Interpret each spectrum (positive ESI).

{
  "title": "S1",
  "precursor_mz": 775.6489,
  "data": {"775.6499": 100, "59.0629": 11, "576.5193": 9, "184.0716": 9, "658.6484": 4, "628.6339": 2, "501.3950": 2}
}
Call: No annotation. Retention time: 9.0 min.

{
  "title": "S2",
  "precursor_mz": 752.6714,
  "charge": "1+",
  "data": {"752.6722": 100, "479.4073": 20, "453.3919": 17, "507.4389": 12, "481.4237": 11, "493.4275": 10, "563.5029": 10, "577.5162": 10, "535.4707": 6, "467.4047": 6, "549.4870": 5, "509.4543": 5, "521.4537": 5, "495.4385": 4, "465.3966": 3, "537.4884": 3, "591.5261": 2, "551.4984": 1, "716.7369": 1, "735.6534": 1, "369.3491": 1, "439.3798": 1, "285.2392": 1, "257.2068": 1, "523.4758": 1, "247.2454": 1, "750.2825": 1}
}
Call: Main product ions: 563.5029 C36H67O4+, 507.4389 C32H59O4+, 493.4275 C31H57O4+, 481.4237 C30H57O4+, 479.4073 C30H55O4+, 453.3919 C28H53O4+. [M+NH4]+ of TG 43:1, C46H86O6 (rule-based lipid annotation). Retention time: 9.7 min.

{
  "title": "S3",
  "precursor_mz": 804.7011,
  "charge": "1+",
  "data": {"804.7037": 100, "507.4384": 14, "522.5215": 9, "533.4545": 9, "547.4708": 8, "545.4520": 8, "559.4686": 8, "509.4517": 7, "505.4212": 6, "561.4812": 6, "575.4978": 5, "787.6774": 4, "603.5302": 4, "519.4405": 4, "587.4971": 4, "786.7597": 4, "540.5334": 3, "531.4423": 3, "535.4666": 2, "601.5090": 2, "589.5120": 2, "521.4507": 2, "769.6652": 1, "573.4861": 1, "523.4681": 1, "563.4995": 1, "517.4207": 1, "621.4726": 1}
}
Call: Ion formula C50H94NO6+; adduct and structure open. Class: Glycerolipids. Estimated probability 0.98. Retention time: 9.8 min.

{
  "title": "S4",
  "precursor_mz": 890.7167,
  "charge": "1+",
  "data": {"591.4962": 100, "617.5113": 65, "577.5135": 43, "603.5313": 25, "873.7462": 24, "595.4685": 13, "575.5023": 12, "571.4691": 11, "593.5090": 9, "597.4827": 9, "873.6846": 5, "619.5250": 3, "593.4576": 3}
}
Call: Ion formula probably C57H96NO6+. Retention time: 9.6 min.

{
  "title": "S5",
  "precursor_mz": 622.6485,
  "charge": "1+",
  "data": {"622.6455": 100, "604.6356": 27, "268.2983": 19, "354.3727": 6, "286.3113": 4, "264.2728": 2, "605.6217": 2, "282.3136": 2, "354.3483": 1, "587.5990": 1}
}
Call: Ion C41H84NO2+, likely [M+H]+ of C41H83NO2; structure open. Class: Fatty Acyls. Estimated probability 0.98. Retention time: 9.2 min.
Candidates for C41H83NO2 [M+H]+, with the chance of each: CCCCCCCCCCCCCCCCCCCCCCC(=O)NC(C)C(O)CCCCCCCCCCCCCCC (in silico) 0.19; not listed 0.81

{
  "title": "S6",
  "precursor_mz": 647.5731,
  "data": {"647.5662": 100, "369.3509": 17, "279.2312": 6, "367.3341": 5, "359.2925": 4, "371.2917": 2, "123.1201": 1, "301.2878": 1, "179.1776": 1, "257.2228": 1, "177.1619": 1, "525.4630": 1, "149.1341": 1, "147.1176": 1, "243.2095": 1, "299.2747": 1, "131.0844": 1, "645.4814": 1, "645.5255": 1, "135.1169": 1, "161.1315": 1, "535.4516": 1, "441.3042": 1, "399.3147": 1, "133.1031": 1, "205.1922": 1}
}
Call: No annotation. Retention time: 9.3 min.

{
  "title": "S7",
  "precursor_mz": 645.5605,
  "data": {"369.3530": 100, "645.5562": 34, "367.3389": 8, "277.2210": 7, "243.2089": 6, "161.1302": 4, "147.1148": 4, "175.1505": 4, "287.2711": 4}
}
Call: Unassigned. Retention time: 9.1 min.

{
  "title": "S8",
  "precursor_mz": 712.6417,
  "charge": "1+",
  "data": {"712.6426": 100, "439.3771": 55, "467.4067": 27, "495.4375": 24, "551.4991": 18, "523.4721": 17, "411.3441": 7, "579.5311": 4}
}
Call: Lipid: TG 40:0 (C43H82O6, [M+NH4]+). Only the total of carbons and double bonds is known. Retention time: 9.5 min.

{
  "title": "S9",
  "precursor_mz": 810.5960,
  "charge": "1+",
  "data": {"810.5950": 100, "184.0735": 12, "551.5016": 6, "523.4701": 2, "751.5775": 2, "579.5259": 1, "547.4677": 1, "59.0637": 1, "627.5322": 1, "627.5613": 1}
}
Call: Fragments are those of a phosphatidylcholine. Mass fits PC 38:4, C46H84NO8P, as [M+H]+. Retention time: 9.8 min.

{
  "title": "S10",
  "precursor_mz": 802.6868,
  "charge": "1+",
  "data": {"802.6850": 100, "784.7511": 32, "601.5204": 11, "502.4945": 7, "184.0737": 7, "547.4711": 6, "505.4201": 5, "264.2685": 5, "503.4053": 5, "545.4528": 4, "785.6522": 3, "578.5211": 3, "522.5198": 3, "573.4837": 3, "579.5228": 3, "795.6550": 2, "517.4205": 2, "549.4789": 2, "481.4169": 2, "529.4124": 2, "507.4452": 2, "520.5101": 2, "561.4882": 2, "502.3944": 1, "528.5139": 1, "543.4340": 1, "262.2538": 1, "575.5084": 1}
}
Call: Assigned ions: 601.5204 C39H69O4+, 547.4711 C35H63O4+, 545.4528 C35H61O4+, 264.2685 C18H34N+. [M+NH4]+ of TG 47:4, C50H88O6 (rule-based lipid annotation). Retention time: 9.7 min.

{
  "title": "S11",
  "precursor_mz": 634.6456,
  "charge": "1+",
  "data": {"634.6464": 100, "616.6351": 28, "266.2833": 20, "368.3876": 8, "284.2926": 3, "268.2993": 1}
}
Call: Ion formula C42H84NO2+; adduct and structure open. Estimated probability 1.00. Retention time: 9.1 min.

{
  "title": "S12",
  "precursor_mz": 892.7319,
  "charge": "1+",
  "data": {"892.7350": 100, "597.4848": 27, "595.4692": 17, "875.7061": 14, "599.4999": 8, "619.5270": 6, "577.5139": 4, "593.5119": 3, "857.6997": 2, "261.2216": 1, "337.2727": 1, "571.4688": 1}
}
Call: Level 3: TG 54:8 | C57H94O6 | [M+NH4]+. Only the total of carbons and double bonds is known. Retention time: 9.7 min.

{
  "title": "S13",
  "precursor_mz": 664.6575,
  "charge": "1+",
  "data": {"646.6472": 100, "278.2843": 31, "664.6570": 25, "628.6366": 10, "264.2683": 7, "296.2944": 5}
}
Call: Ion C43H86NO3+, likely [M+H]+ of C43H85NO3; structure open. Class: Sphingolipids. Estimated probability 0.99. Retention time: 9.1 min.

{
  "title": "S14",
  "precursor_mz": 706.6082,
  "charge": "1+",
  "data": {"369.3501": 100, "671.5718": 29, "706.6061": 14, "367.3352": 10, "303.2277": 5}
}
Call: Lipid CE 20:4;O (C47H76O3, [M+NH4]+); chains and positions are not fixed. Estimated probability 0.99. Retention time: 9.3 min.

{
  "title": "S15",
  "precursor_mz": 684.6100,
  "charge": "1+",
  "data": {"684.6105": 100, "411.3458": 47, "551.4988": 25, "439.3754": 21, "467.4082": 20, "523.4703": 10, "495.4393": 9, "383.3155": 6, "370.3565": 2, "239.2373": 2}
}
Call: triacylglycerol; TG 38:0; C41H78O6; [M+NH4]+. Retention time: 9.2 min.

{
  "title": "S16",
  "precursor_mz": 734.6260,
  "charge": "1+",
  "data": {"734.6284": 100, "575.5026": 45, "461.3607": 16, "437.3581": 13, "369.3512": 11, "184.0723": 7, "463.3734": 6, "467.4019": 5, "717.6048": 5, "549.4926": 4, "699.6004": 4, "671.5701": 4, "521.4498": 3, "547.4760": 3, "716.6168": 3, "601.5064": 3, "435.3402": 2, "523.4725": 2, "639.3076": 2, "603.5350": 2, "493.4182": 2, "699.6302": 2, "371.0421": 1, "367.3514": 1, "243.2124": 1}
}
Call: Assigned ions: 575.5026 C37H67O4+, 461.3607 C29H49O4+. Level 3: TG 42:3 | C45H80O6 | [M+NH4]+. Only the total of carbons and double bonds is known. Retention time: 9.2 min.

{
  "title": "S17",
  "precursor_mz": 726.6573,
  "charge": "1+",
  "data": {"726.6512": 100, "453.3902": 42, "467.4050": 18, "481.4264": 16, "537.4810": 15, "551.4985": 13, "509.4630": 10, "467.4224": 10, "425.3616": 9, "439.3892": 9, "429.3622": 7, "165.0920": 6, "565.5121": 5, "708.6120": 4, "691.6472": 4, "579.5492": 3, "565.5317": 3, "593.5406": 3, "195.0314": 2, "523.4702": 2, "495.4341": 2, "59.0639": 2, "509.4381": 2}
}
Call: Peaks explained: 481.4264 C30H57O4+, 425.3616 C26H49O4+, 165.0920 C10H13O2+. triacylglycerol; TG 41:0; C44H84O6; [M+NH4]+. Retention time: 9.7 min.

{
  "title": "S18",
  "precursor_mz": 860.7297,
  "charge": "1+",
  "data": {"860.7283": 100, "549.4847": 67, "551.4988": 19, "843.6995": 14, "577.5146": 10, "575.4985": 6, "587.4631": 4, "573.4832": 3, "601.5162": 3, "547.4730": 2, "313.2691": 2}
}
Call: Ion C53H98NO7+, likely [M+NH4]+ of C53H94O7; structure open. Estimated probability 0.98. Retention time: 9.8 min.

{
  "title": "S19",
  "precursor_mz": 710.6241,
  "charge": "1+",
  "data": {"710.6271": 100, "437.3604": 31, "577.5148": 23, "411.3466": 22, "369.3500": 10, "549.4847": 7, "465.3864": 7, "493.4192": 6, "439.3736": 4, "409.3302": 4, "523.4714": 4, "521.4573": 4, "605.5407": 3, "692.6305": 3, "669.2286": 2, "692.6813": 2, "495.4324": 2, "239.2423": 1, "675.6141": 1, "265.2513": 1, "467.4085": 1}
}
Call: Fragment formulas: 437.3604 C27H49O4+, 411.3466 C25H47O4+. triacylglycerol; TG 40:1; C43H80O6; [M+NH4]+. Only the total of carbons and double bonds is known. Retention time: 9.3 min.

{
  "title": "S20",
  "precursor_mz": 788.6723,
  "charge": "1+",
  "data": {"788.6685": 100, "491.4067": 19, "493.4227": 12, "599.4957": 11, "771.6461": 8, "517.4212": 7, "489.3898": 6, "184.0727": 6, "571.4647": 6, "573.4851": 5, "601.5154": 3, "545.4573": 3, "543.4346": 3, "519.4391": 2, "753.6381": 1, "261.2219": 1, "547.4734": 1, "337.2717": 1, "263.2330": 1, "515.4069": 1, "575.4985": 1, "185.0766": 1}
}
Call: Level 3: TG 46:4 | C49H86O6 | [M+NH4]+. Sum composition; the individual chains are not resolved. Retention time: 9.4 min.

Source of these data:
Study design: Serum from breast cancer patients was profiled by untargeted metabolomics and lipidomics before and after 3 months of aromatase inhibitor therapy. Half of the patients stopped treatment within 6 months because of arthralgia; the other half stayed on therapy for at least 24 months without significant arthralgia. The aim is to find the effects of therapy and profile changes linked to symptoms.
Run type: pooled QC
Method: positive mode
Project: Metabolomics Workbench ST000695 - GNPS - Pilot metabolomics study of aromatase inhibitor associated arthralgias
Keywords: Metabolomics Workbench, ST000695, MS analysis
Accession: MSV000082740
